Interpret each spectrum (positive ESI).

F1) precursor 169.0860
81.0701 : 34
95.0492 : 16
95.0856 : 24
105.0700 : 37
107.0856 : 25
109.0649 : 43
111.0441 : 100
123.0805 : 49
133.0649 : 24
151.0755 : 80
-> No annotation. tR 2.6 min.

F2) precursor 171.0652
79.0544 : 24 "C6H7+ (C2H4O4 lost)"
83.0493 : 28 "C5H7O+ (C3H4O3 lost)"
97.0649 : 49 "C6H9O+ (C2H2O3 lost)"
111.0441 : 69 "C6H7O2+ (C2H4O2 lost)"
111.0805 : 21
125.0598 : 87 "C7H9O2+ (CH2O2 lost)"
135.0441 : 27 "C8H7O2+ (2 H2O lost)"
153.0547 : 100 "C8H9O3+ (H2O lost)"
157.0497 : 23 "C7H9O4+ (CH2 lost)"
171.0650 : 34 "C8H11O4+ precursor"
-> Ion formula C8H11O4+; adduct and structure open. (p = 1.00). tR 2.1 min.

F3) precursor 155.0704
81.0701 : 52 "C6H9+ (C2H2O3 lost)"
85.0649 : 44 "C5H9O+ (C3H2O2 lost)"
93.0700 : 37 "C7H9+ (CH2O3 lost)"
95.0492 : 45 "C6H7O+ (C2H4O2 lost)"
95.0856 : 20
109.0649 : 77 "C7H9O+ (CH2O2 lost)"
113.9638 : 23
127.0755 : 100 "C7H11O2+ (CO lost)"
137.0599 : 24 "C8H9O2+ (H2O lost)"
155.0704 : 47 "C8H11O3+ precursor"
-> Ion formula C8H11O3+; adduct and structure open. (p = 0.99). tR 2.4 min.

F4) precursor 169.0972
81.0701 : 7 "C6H9+ (C2H4N2O2 lost)"
85.0591 : 9
95.0492 : 10 "C6H7O+ (C2H6N2O lost)"
98.0602 : 9 "C5H8NO+ (C3H5NO lost)"
109.0648 : 12 "C7H9O+ (CH4N2O lost)"
123.0442 : 10 "C7H7O2+ (CH6N2 lost)"
123.0804 : 10
151.0752 : 9
151.0867 : 9 "C8H11N2O+ (H2O lost)"
169.0972 : 100 "C8H13N2O2+ precursor"
-> Ion formula C8H13N2O2+; adduct and structure open. (p = 0.99). tR 1.3 min.

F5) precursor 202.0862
96.0444 : 34 "C5H6NO+"
100.1121 : 2
107.0492 : 34 "C7H7O+ (C5H5NO lost)"
130.0653 : 7 "C9H8N+ (C3H4O2 lost)"
167.0703 : 2
184.0755 : 3 "C12H10NO+ (H2O lost)"
184.0966 : 4
184.1333 : 3
185.0817 : 2
202.0860 : 100 "C12H12NO2+ precursor"
-> Ion formula C12H12NO2+; adduct and structure open. (p = 0.98). tR 1.2 min.

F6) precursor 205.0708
81.0337 : 46 "C5H5O+"
85.0286 : 100 "C4H5O2+"
87.0442 : 16 "C4H7O2+"
97.0285 : 63 "C5H5O2+"
99.0442 : 43 "C5H7O2+"
109.0285 : 43 "C6H5O2+ (C2H8O4 lost)"
115.0391 : 58 "C5H7O3+ (C3H6O3 lost)"
127.0391 : 44 "C6H7O3+ (C2H6O3 lost)"
143.0340 : 61 "C6H7O4+ (C2H6O2 lost)"
145.0496 : 17 "C6H9O4+ (C2H4O2 lost)"
-> Ion formula C8H13O6+; adduct and structure open. (p = 1.00). tR 1.1 min.

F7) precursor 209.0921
84.0446 : 27 "C4H6NO+"
87.0442 : 20 "C4H7O2+"
89.0597 : 9 "C4H9O2+"
103.0391 : 26 "C4H7O3+"
105.0371 : 6
113.0598 : 6 "C6H9O2+ (C4H4N2O lost)"
163.0976 : 9
181.0973 : 100 "C9H13N2O2+ (CO lost)"
191.1177 : 8
209.0936 : 42 "C10H13N2O3+ precursor"
-> Ion formula C10H13N2O3+; adduct and structure open. (p = 0.95). tR 1.7 min.

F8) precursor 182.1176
82.0653 : 6 "C5H8N+"
110.0601 : 5 "C6H8NO+ (C4H8O lost)"
122.0964 : 7 "C8H12N+ (C2H4O2 lost)"
124.1122 : 14 "C8H14N+ (C2H2O2 lost)"
136.0759 : 10 "C8H10NO+ (C2H6O lost)"
150.0553 : 7
150.0915 : 22 "C9H12NO+ (CH4O lost)"
164.0707 : 31
164.1071 : 34 "C10H14NO+ (H2O lost)"
182.1174 : 100 "C10H16NO2+ precursor"
-> Ion formula C10H16NO2+; adduct and structure open. (p = 0.99). tR 1.1 min.

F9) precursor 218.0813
96.0445 : 100 "C5H6NO+"
123.0441 : 80 "C7H7O2+ (C5H5NO lost)"
137.1200 : 9
186.0913 : 4
200.1282 : 2
218.0816 : 7 "C12H12NO3+ precursor"
-> Ion formula C12H12NO3+; adduct and structure open. (p = 1.00). tR 1.3 min.

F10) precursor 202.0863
96.0445 : 57 "C5H6NO+"
107.0492 : 61 "C7H7O+ (C5H5NO lost)"
130.0653 : 8 "C9H8N+ (C3H4O2 lost)"
139.0754 : 2
167.0703 : 2
184.0773 : 2
184.0968 : 2
184.1332 : 2
185.0812 : 3
202.0861 : 100 "C12H12NO2+ precursor"
-> Ion formula C12H12NO2+; adduct and structure open. (p = 0.98). tR 1.6 min.

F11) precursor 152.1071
93.0700 : 2 "C7H9+ (C2H5NO lost)"
94.0652 : 2 "C6H8N+ (C3H6O lost)"
107.0856 : 4 "C8H11+ (CH3NO lost)"
108.0809 : 8 "C7H10N+ (C2H4O lost)"
117.0699 : 4 "C9H9+ (H2O + NH3 lost)"
124.0759 : 5 "C7H10NO+ (C2H4 lost)"
124.1122 : 4 "C8H14N+ (CO lost)"
134.0965 : 34 "C9H12N+ (H2O lost)"
135.0805 : 2 "C9H11O+ (NH3 lost)"
152.1071 : 100 "C9H14NO+ precursor"
-> Ion formula C9H14NO+; adduct and structure open. (p = 1.00). tR 1.2 min.

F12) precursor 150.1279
91.0539 : 100 "C7H7+ (C3H9N lost)"
119.0850 : 23 "C9H11+ (CH5N lost)"
150.1271 : 26 "C10H16N+ precursor"
-> Ion formula C10H16N+; adduct and structure open. Class: Benzene and substituted derivatives. (p = 1.00). tR 3.0 min.

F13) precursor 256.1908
89.0598 : 100
110.0965 : 14
133.0860 : 65
151.0968 : 6
177.1124 : 10
184.1333 : 7 "C10H18NO2+ (C4H8O lost)"
220.1698 : 10 "C14H22NO+ (2 H2O lost)"
238.1805 : 10 "C14H24NO2+ (H2O lost)"
239.1491 : 71
256.1909 : 79 "C14H26NO3+ precursor"
-> Ion formula C14H26NO3+; adduct and structure open. (p = 0.97). tR 2.0 min.

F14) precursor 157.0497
83.0494 : 7 "C5H7O+ (C2H2O3 lost)"
93.0700 : 4
97.0285 : 100 "C5H5O2+ (C2H4O2 lost)"
97.0648 : 10
111.0442 : 26 "C6H7O2+ (CH2O2 lost)"
111.0805 : 6
121.0285 : 4
139.0391 : 23 "C7H7O3+ (H2O lost)"
139.0757 : 5
157.0498 : 27 "C7H9O4+ precursor"
-> Ion formula C7H9O4+; adduct and structure open. (p = 1.00). tR 1.3 min.

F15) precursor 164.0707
118.0652 : 6 "C8H8N+ (CH2O2 lost)"
146.0602 : 100 "C9H8NO+ (H2O lost)"
146.0965 : 7
164.0706 : 33 "C9H10NO2+ precursor"
-> Ion formula C9H10NO2+; adduct and structure open. (p = 1.00). tR 2.3 min.

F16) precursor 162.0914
84.9599 : 7
102.9703 : 2
116.0707 : 2
120.0809 : 33 "C8H10N+ (C2H2O lost)"
134.0602 : 2 "C8H8NO+ (C2H4 lost)"
134.0965 : 4 "C9H12N+ (CO lost)"
144.0811 : 3 "C10H10N+ (H2O lost)"
147.0679 : 2
147.0794 : 2
162.0914 : 100 "C10H12NO+ precursor"
-> Ion formula C10H12NO+; adduct and structure open. (p = 0.99). tR 1.1 min.

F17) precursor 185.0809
93.0700 : 17 "C7H9+ (C2H4O4 lost)"
95.0492 : 52 "C6H7O+ (C3H6O3 lost)"
97.0649 : 27 "C6H9O+ (C3H4O3 lost)"
111.0805 : 18 "C7H11O+ (C2H2O3 lost)"
121.0649 : 20 "C8H9O+ (CH2O2 + H2O lost)"
125.0598 : 64 "C7H9O2+ (C2H4O2 lost)"
139.0754 : 100 "C8H11O2+ (CH2O2 lost)"
141.0547 : 18 "C7H9O3+ (C2H4O lost)"
167.0704 : 36 "C9H11O3+ (H2O lost)"
185.0831 : 22 "C9H13O4+ precursor"
-> Likely formula C9H12O4 ([M+H]+, ion C9H13O4+). (p = 0.79). tR 2.5 min.

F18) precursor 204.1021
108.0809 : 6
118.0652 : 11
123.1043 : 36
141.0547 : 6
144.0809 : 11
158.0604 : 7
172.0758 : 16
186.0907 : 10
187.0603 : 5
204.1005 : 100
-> No annotation. tR 1.1 min.

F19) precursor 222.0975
87.0443 : 4 "C4H7O2+"
97.0286 : 11 "C5H5O2+"
113.0599 : 4
115.0391 : 27 "C5H7O3+"
143.0341 : 100 "C6H7O4+ (C2H9NO2 lost)"
146.1176 : 4
159.0654 : 16 "C7H11O4+ (CH5NO2 lost)"
161.0446 : 5 "C6H9O5+ (C2H7NO lost)"
187.0603 : 21 "C8H11O5+ (H2O + NH3 lost)"
205.0709 : 31 "C8H13O6+ (NH3 lost)"
-> Likely formula C8H12O6 ([M+NH4]+, ion C8H16NO6+). (p = 0.99). tR 1.0 min.

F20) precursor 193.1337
94.0652 : 42 "C6H8N+ (C5H9NO lost)"
103.0390 : 4
103.0754 : 3
135.0917 : 37 "C8H11N2+ (C3H6O lost)"
147.0807 : 3 "C10H11O+ (CH6N2 lost)"
151.0866 : 4 "C8H11N2O+ (C3H6 lost)"
152.1070 : 3 "C9H14NO+ (C2H3N lost)"
165.0547 : 3
165.1023 : 3 "C9H13N2O+ (C2H4 lost)"
193.1334 : 100 "C11H17N2O+ precursor"
-> Likely formula C11H16N2O ([M+H]+, ion C11H17N2O+). (p = 0.80). tR 3.0 min.
Candidates for C11H16N2O [M+H]+, with the chance of each: 4-(2,4,6-trimethylpyrimidin-5-yl)butan-2-one, CC(=O)CCc1c(C)nc(C)nc1C 0.18 | 2,3,5-trimethyl-6-(prop-2-enoxymethyl)pyrazine, C=CCOCc1nc(C)c(C)nc1C 0.06 | other 0.76

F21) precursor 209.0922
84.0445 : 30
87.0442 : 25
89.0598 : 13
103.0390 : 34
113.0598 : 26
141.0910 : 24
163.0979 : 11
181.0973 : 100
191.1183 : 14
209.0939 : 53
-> No confident match or formula. tR 1.6 min.

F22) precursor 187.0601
81.0337 : 65 "C5H5O+"
85.0286 : 30 "C4H5O2+"
95.0492 : 45 "C6H7O+ (C2H4O4 lost)"
99.0442 : 50 "C5H7O2+ (C3H4O3 lost)"
109.0286 : 37 "C6H5O2+ (C2H6O3 lost)"
123.0443 : 32 "C7H7O2+ (CH2O2 + H2O lost)"
127.0391 : 38 "C6H7O3+ (C2H4O2 lost)"
141.0547 : 100 "C7H9O3+ (CH2O2 lost)"
169.0497 : 47 "C8H9O4+ (H2O lost)"
187.0606 : 43 "C8H11O5+ precursor"
-> Ion formula C8H11O5+; adduct and structure open. (p = 0.99). tR 1.4 min.

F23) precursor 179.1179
89.0598 : 39
94.0652 : 22 "C6H8N+ (C4H7NO lost)"
103.0754 : 11
117.0911 : 25
121.0761 : 62 "C7H9N2+ (C3H6O lost)"
133.0859 : 5
151.0391 : 6
151.0755 : 4
161.0793 : 4
179.1178 : 100 "C10H15N2O+ precursor"
-> Ion formula C10H15N2O+; adduct and structure open. (p = 1.00). tR 2.8 min.

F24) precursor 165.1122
89.0598 : 41 "C4H9O2+ (C3H8O2 lost)"
103.0754 : 100 "C5H11O2+ (C2H6O2 lost)"
133.0859 : 5 "C6H13O3+ (CH4O lost)"
165.1129 : 9 "C7H17O4+ precursor"
-> Ion formula C7H17O4+; adduct and structure open. (p = 1.00). tR 1.8 min.

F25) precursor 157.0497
83.0493 : 3
93.0699 : 3
97.0285 : 100 "C5H5O2+ (C2H4O2 lost)"
97.0648 : 12
111.0441 : 9 "C6H7O2+ (CH2O2 lost)"
111.0805 : 5
121.0284 : 4 "C7H5O2+ (2 H2O lost)"
139.0390 : 8 "C7H7O3+ (H2O lost)"
139.0754 : 5
157.0498 : 25 "C7H9O4+ precursor"
-> Ion formula C7H9O4+; adduct and structure open. (p = 1.00). tR 1.9 min.

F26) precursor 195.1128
89.0598 : 6
98.0601 : 11 "C5H8NO+ (C5H7NO lost)"
121.0648 : 2 "C8H9O+ (C2H6N2O lost)"
133.0860 : 2
135.0439 : 1 "C8H7O2+ (C2H8N2 lost)"
149.0601 : 3 "C9H9O2+ (CH6N2 lost)"
167.0701 : 3
177.0184 : 6
177.1022 : 1 "C10H13N2O+ (H2O lost)"
195.1127 : 100 "C10H15N2O2+ precursor"
-> Ion formula C10H15N2O2+; adduct and structure open. (p = 0.98). tR 2.1 min.

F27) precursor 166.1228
105.0700 : 3
120.0809 : 2
122.0965 : 2
133.0887 : 9
134.0965 : 3
148.0760 : 6
148.1121 : 100 "C10H14N+ (H2O lost)"
166.1227 : 70 "C10H16NO+ precursor"
-> Ion formula C10H16NO+; adduct and structure open. (p = 1.00). tR 1.0 min.

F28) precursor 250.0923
99.0442 : 7 "C5H7O2+"
127.0391 : 100 "C6H7O3+"
155.0342 : 3
157.0498 : 6 "C7H9O4+ (C2H7NO3 lost)"
171.0653 : 8 "C8H11O4+ (CH5NO3 lost)"
173.0445 : 3
183.0290 : 4 "C8H7O5+ (CH9NO2 lost)"
201.0394 : 5 "C8H9O6+ (CH7NO lost)"
215.0552 : 20 "C9H11O6+ (H2O + NH3 lost)"
231.9608 : 3
-> Ion formula C9H16NO7+; adduct and structure open. (p = 0.91). tR 2.4 min.

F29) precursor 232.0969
85.0286 : 17 "C4H5O2+"
96.0445 : 98 "C5H6NO+"
110.0602 : 9 "C6H8NO+"
123.0442 : 7 "C7H7O2+"
137.0599 : 100 "C8H9O2+ (C5H5NO lost)"
151.0754 : 5 "C9H11O2+ (C4H3NO lost)"
197.0809 : 13
200.1073 : 5
214.0856 : 5 "C13H12NO2+ (H2O lost)"
232.0962 : 21 "C13H14NO3+ precursor"
-> Ion formula C13H14NO3+; adduct and structure open. (p = 0.99). tR 2.0 min.

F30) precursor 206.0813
145.0523 : 3 "C9H7NO+•"
146.0965 : 3
160.1119 : 1
173.0473 : 22 "C10H7NO2+•"
174.0913 : 4
188.0704 : 2 "C11H10NO2+ (H2O lost)"
188.1069 : 6
190.0500 : 2 "C10H8NO3+ (CH4 lost)"
191.0578 : 23 "C10H9NO3+•"
206.0812 : 100 "C11H12NO3+ precursor"
-> Likely formula C11H11NO3 ([M+H]+, ion C11H12NO3+). (p = 0.96). tR 2.7 min.

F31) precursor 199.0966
93.0699 : 16 "C7H9+"
95.0492 : 18 "C6H7O+"
99.0441 : 100 "C5H7O2+"
135.0805 : 29 "C9H11O+ (CH2O2 + H2O lost)"
137.1325 : 14
139.0754 : 24 "C8H11O2+ (C2H4O2 lost)"
153.0910 : 24 "C9H13O2+ (CH2O2 lost)"
163.0754 : 32 "C10H11O2+ (2 H2O lost)"
181.0859 : 28 "C10H13O3+ (H2O lost)"
199.0973 : 29 "C10H15O4+ precursor"
-> Likely formula C10H14O4 ([M+H]+, ion C10H15O4+). (p = 0.83). tR 2.6 min.
Candidates for C10H14O4 [M+H]+, with the chance of each: 1-(2-methyl-5-oxooxolan-2-yl)pentane-1,4-dione, CC(=O)CCC(=O)C1(C)CCC(=O)O1 0.20 | other 0.80

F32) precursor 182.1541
82.0653 : 37 "C5H8N+"
103.0755 : 14
123.0442 : 7
124.1122 : 100 "C8H14N+ (C3H6O lost)"
125.0962 : 6 "C8H13O+ (C3H7N lost)"
137.0599 : 10
150.0915 : 27
154.0979 : 6
164.1071 : 29
182.1540 : 91 "C11H20NO+ precursor"
-> Ion formula C11H20NO+; adduct and structure open. (p = 0.97). tR 2.3 min.

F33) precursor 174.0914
97.0648 : 3 "C6H9O+ (C5H3N lost)"
114.0914 : 11
114.1278 : 5
128.0788 : 3
131.0359 : 8 "C8H5NO+•"
133.0649 : 3 "C9H9O+ (C2H3N lost)"
139.0754 : 4
156.0811 : 17 "C11H10N+ (H2O lost)"
157.0861 : 3
174.0909 : 100 "C11H12NO+ precursor"
-> Ion formula C11H12NO+; adduct and structure open. (p = 0.98). tR 2.8 min.

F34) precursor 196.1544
83.0857 : 8 "C6H11+"
89.0598 : 72 "C4H9O2+"
91.0754 : 6 "C4H11O2+"
96.0808 : 7
103.0754 : 8 "C5H11O2+ (C3H11NO2 lost)"
114.0914 : 44
117.0910 : 100 "C6H13O2+ (C2H9NO2 lost)"
133.0860 : 37 "C6H13O3+ (C2H9NO lost)"
138.1278 : 57
179.1279 : 54 "C8H19O4+ (NH3 lost)"
-> Ion formula C8H22NO4+; adduct and structure open. (p = 1.00). tR 2.8 min.

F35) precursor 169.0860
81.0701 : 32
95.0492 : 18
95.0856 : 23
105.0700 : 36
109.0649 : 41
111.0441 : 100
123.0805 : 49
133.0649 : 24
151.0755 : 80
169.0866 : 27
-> Unassigned. tR 2.5 min.

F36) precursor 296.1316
88.0758 : 35 "C4H10NO+"
114.0914 : 6 "C6H12NO+"
128.1071 : 6 "C7H14NO+"
135.0805 : 3
146.0726 : 4
166.0446 : 5
181.0683 : 21 "C10H13OS+"
209.0634 : 4 "C11H13O2S+ (C4H9NO lost)"
281.1084 : 80 "C14H19NO3S+•"
296.1313 : 100 "C15H22NO3S+ precursor"
-> Likely formula C15H21NO3S ([M+H]+, ion C15H22NO3S+). Class: Benzene and substituted derivatives. (p = 0.99). tR 2.5 min.
Candidates for C15H21NO3S [M+H]+, with the chance of each: CS(=O)c1ccc(C(=O)C(C)(C)N2CCOCC2)cc1 (in silico) 0.22 | other 0.78

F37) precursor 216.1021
87.0442 : 3 "C4H7O2+"
96.0445 : 21 "C5H6NO+"
107.0492 : 5 "C7H7O+"
110.0602 : 5 "C6H8NO+"
121.0649 : 25 "C8H9O+ (C5H5NO lost)"
144.0809 : 9 "C10H10N+ (C3H4O2 lost)"
181.0860 : 4
198.0559 : 2
201.0784 : 9 "C12H11NO2+•"
216.1019 : 100 "C13H14NO2+ precursor"
-> Ion formula C13H14NO2+; adduct and structure open. (p = 0.97). tR 2.7 min.

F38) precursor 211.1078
81.0702 : 14 "C6H9+"
95.0857 : 14 "C7H11+"
137.0601 : 11 "C8H9O2+ (C2H6N2O lost)"
151.0872 : 7 "C8H11N2O+ (C2H4O2 lost)"
165.0550 : 7 "C9H9O3+ (CH6N2 lost)"
165.1024 : 21 "C9H13N2O+ (CH2O2 lost)"
193.0982 : 17 "C10H13N2O2+ (H2O lost)"
193.1346 : 7
194.1904 : 14
211.1088 : 100 "C10H15N2O3+ precursor"
-> Ion formula C10H15N2O3+; adduct and structure open. (p = 0.99). tR 1.2 min.

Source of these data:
Source given for the study: environmental samples
Acquired on: Q Exactive
Sample: material: aerosol filter extract
Project: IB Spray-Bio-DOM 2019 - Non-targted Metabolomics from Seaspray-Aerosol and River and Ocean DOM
